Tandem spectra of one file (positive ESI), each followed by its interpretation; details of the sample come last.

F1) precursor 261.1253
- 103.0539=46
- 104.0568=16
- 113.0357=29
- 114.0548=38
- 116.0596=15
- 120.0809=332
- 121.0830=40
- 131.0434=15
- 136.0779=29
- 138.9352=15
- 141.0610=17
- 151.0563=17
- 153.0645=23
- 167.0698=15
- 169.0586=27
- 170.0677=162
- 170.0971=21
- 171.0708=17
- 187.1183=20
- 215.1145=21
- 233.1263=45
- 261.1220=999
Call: Likely formula C14H16N2O3 ([M+H]+, ion C14H17N2O3+). Likely class: Carboxylic acids and derivatives. It comes off at 3.0 min.
Ranked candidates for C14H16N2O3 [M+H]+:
- cyclo(Phe-4-Hyp), O=C1C(Cc2ccccc2)N=C(O)C2CC(O)CN12 (21%)
- other (79%)
Peak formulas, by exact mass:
- 261.1220 precursor
- 233.1263 C13H17N2O2+ (CO lost)
- 170.0971 C12H12N+ (C2H5NO3 lost)
- 169.0586 C7H9N2O3+ (C7H8 lost)
- 167.0698 C9H11O3+ (C5H6N2 lost)
- 153.0645 C7H9N2O2+ (C7H8O lost)
- 131.0434 C4H7N2O3+ (C10H10 lost)
- 120.0809 C8H10N+ (C6H7NO3 lost)
- 114.0548 C5H8NO2+ (C9H9NO lost)
- 113.0357 C4H5N2O2+ (C10H12O lost)
- 103.0539 C8H7+ (C6H10N2O3 lost)

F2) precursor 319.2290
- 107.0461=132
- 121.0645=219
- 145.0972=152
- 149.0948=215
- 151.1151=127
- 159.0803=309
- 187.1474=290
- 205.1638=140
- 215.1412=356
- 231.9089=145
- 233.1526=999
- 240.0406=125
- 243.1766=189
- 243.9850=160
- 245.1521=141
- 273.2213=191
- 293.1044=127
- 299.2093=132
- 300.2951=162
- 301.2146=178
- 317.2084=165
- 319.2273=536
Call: Composition C20H31O3+; not identified further. It comes off at 8.1 min.
Peak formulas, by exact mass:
- 319.2273 precursor
- 301.2146 C20H29O2+ (H2O lost)
- 273.2213 C19H29O+ (CH2O2 lost)
- 245.1521 C16H21O2+ (C4H10O lost)
- 243.1766 C17H23O+ (C3H8O2 lost)
- 233.1526 C15H21O2+ (C5H10O lost)
- 215.1412 C15H19O+ (C5H12O2 lost)
- 187.1474 C14H19+ (C6H12O3 lost)
- 159.0803 C11H11O+ (C9H20O2 lost)
- 149.0948 C10H13O+ (C10H18O2 lost)
- 121.0645 C8H9O+ (C12H22O2 lost)

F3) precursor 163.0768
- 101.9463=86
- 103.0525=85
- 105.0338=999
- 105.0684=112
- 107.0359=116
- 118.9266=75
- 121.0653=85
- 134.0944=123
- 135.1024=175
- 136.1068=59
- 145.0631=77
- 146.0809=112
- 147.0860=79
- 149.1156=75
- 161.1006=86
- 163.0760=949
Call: Likely formula C10H10O2 ([M+H]+, ion C10H11O2+). It comes off at 9.6 min.
Ranked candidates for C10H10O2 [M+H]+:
- Benzoylacetone, CC(=O)CC(=O)c1ccccc1 (43%)
- Allyl benzoate, C=CCOC(=O)c1ccccc1 (4%)
- other (53%)
Peak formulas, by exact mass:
- 163.0760 precursor
- 145.0631 C10H9O+ (H2O lost)
- 121.0653 C8H9O+ (C2H2O lost)
- 105.0684 C8H9+ (C2H2O2 lost)
- 105.0338 C7H5O+ (C3H6O lost)
- 103.0525 C8H7+ (C2H4O2 lost)

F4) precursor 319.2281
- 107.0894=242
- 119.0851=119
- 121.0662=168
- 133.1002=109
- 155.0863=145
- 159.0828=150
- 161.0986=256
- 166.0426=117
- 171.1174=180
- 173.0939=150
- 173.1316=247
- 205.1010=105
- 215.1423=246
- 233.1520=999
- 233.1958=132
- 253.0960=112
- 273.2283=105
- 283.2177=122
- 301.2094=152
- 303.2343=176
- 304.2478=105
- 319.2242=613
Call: Composition C20H31O3+; not identified further. It comes off at 9.7 min.
Peak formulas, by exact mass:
- 319.2242 precursor
- 233.1520 C15H21O2+ (C5H10O lost)
- 215.1423 C15H19O+ (C5H12O2 lost)
- 173.1316 C13H17+ (C7H14O3 lost)
- 173.0939 C12H13O+ (C8H18O2 lost)
- 171.1174 C13H15+ (C7H16O3 lost)
- 155.0863 C12H11+ (C8H20O3 lost)
- 133.1002 C10H13+ (C10H18O3 lost)
- 121.0662 C8H9O+ (C12H22O2 lost)
- 119.0851 C9H11+

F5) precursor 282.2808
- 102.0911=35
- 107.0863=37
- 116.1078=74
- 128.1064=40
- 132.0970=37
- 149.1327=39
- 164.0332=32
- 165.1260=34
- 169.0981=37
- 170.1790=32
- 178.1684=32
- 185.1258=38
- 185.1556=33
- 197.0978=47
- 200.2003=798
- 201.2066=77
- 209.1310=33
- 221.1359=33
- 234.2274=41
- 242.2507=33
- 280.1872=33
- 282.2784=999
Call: Likely formula C18H35NO ([M+H]+, ion C18H36NO+). It comes off at 11.2 min.
Peak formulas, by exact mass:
- 282.2784 precursor
- 200.2003 C12H26NO+ (C6H10 lost)
- 149.1327 C11H17+ (C7H19NO lost)
- 128.1064 C7H14NO+ (C11H22 lost)
- 116.1078 C6H14NO+ (C12H22 lost)
- 107.0863 C8H11+ (C10H25NO lost)
- 102.0911 C5H12NO+ (C13H24 lost)

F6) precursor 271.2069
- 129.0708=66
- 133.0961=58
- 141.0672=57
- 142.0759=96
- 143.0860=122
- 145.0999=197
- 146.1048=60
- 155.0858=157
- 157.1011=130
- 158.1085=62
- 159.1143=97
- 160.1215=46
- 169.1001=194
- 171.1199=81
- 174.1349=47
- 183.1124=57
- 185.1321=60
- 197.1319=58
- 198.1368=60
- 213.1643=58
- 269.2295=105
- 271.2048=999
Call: Composition C19H27O+; not identified further. It comes off at 11.3 min.
Ranked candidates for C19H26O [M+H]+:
- CC12CCC3C(C=CC45CC4CCC35C)C1CCC2=O (14%)
- other (86%)
Peak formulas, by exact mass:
- 271.2048 precursor
- 213.1643 C16H21+ (C3H6O lost)
- 197.1319 C15H17+ (C4H10O lost)
- 185.1321 C14H17+ (C5H10O lost)
- 169.1001 C13H13+ (C6H14O lost)
- 157.1011 C12H13+ (C7H14O lost)
- 155.0858 C12H11+ (C7H16O lost)
- 145.0999 C11H13+ (C8H14O lost)
- 143.0860 C11H11+ (C8H16O lost)
- 129.0708 C10H9+ (C9H18O lost)

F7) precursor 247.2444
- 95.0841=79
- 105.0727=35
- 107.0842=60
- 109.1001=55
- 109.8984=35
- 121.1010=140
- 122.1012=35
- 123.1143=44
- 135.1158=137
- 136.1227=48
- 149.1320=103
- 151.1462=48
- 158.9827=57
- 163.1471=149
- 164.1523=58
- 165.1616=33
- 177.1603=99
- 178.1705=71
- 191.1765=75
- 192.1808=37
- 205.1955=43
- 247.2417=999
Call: Composition C18H31+; not identified further. It comes off at 11.9 min.
Peak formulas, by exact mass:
- 247.2417 precursor
- 205.1955 C15H25+ (C3H6 lost)
- 165.1616 C12H21+ (C6H10 lost)
- 163.1471 C12H19+ (C6H12 lost)
- 151.1462 C11H19+ (C7H12 lost)
- 149.1320 C11H17+ (C7H14 lost)
- 135.1158 C10H15+ (C8H16 lost)
- 121.1010 C9H13+ (C9H18 lost)
- 109.1001 C8H13+ (C10H18 lost)
- 107.0842 C8H11+ (C10H20 lost)
- 95.0841 C7H11+ (C11H20 lost)

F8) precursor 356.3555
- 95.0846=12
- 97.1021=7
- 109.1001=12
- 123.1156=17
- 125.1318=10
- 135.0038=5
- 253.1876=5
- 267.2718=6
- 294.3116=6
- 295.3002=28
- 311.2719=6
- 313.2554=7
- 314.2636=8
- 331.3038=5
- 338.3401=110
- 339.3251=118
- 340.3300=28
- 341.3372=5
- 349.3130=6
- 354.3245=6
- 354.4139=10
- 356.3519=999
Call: Tentative: Arachidoyl Ethanolamide (C22H45NO2, [M+H]+), CCCCCCCCCCCCCCCCCCCC(=O)NCCO, or a close isomer. Chain, branch and double-bond positions are not determined. (Organonitrogen compounds). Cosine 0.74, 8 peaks. It comes off at 12.9 min.
Peak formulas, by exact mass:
- 356.3519 precursor
- 339.3251 C22H43O2+ (NH3 lost)
- 338.3401 C22H44NO+ (H2O lost)
- 295.3002 C20H39O+ (C2H7NO lost)
- 109.1001 C8H13+
- 97.1021 C7H13+
- 95.0846 C7H11+

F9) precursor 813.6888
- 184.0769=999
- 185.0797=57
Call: [M+H]+ of SM 42:2;O2, C47H93N2O6P. It comes off at 12.9 min.
Peak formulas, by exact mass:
- 184.0769 C12H10NO+

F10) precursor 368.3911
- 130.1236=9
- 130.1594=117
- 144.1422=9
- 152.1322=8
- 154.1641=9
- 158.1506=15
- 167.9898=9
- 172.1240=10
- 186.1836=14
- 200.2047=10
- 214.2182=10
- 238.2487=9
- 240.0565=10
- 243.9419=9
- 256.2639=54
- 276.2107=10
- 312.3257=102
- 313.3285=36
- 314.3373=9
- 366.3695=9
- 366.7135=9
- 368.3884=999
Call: Likely formula C24H49NO ([M+H]+, ion C24H50NO+). Likely class: Fatty Acyls. It comes off at 14.2 min.
Ranked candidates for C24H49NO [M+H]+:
- N,N-dibutylhexadecanamide, CCCCCCCCCCCCCCCC(=O)N(CCCC)CCCC (30%)
- CCCCCCCCCCCCCCCC(=O)N(CC(C)C)CC(C)C (in silico) (6%)
- other (64%)
Peak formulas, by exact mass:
- 368.3884 precursor
- 314.3373 C20H44NO+ (C4H6 lost)
- 312.3257 C20H42NO+ (C4H8 lost)
- 256.2639 C16H34NO+ (C8H16 lost)
- 214.2182 C13H28NO+ (C11H22 lost)
- 186.1836 C11H24NO+ (C13H26 lost)
- 130.1594 C8H20N+
- 130.1236 C7H16NO+

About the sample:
Sample origin: Fusobacterium nucleatum
MS platform: maXis
Preparation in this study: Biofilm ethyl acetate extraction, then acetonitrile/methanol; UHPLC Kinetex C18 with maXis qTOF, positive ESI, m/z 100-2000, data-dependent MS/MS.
Material: biofilm extract
Dataset: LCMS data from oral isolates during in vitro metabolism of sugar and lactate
Keywords: oral bacteria
